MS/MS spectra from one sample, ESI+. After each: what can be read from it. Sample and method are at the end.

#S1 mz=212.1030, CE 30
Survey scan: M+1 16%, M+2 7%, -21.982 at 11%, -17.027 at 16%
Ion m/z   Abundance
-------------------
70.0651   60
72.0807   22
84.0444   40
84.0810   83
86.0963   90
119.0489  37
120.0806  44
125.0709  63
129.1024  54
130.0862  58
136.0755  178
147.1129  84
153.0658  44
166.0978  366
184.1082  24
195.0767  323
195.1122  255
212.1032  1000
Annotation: The ion is C9H14N3O3+. RT 1.4 min.
Peak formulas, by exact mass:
70.0651 C4H8N+
72.0807 C4H10N+
84.0444 C4H6NO+
84.0810 C5H10N+
86.0963 C5H12N+
119.0489 C8H7O+
120.0806 C8H10N+
125.0709 C6H9N2O+
129.1024 C6H13N2O+
130.0862 C6H12NO2+
136.0755 C8H10NO+
153.0658 C7H9N2O2+
166.0978 C8H12N3O+
184.1082 C8H14N3O2+
195.0767 C9H11N2O3+
212.1032 C9H14N3O3+ precursor

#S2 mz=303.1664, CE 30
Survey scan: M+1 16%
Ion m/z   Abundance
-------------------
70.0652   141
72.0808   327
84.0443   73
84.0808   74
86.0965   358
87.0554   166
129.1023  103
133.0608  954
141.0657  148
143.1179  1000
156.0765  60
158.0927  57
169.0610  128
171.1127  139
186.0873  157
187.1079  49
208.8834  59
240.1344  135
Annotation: Ion C12H23N4O5+, likely [M+H]+ of C12H22N4O5; structure open. RT 1.4 min.
Peak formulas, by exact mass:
70.0652 C4H8N+
72.0808 C4H10N+
84.0443 C4H6NO+
84.0808 C5H10N+
86.0965 C5H12N+
87.0554 C3H7N2O+
129.1023 C6H13N2O+
133.0608 C4H9N2O3+
141.0657 C6H9N2O2+
143.1179 C7H15N2O+
156.0765 C6H10N3O2+
158.0927 C6H12N3O2+
169.0610 C7H9N2O3+
171.1127 C8H15N2O2+
186.0873 C7H12N3O3+
187.1079 C8H15N2O3+
240.1344 C11H18N3O3+

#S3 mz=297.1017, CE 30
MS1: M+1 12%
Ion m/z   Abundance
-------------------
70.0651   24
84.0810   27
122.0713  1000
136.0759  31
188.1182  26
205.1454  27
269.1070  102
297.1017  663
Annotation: The ion is C12H17N4O3S+. RT 1.4 min.
Peak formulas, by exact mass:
122.0713 C6H8N3+
269.1070 C11H17N4O2S+
297.1017 C12H17N4O3S+ precursor

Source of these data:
Organism or sample type: Lacticaseibacillus casei
Acquired on: Thermo Orbitrap Exploris 120
Material: bacterial cells
Dose: 1.5 mM
Genotype: wild type
Time: 2 hours
Treatment: hydrogen peroxide oxidative stress
Medium: MRS
Method: positive ion mode, reversed phase
Dataset: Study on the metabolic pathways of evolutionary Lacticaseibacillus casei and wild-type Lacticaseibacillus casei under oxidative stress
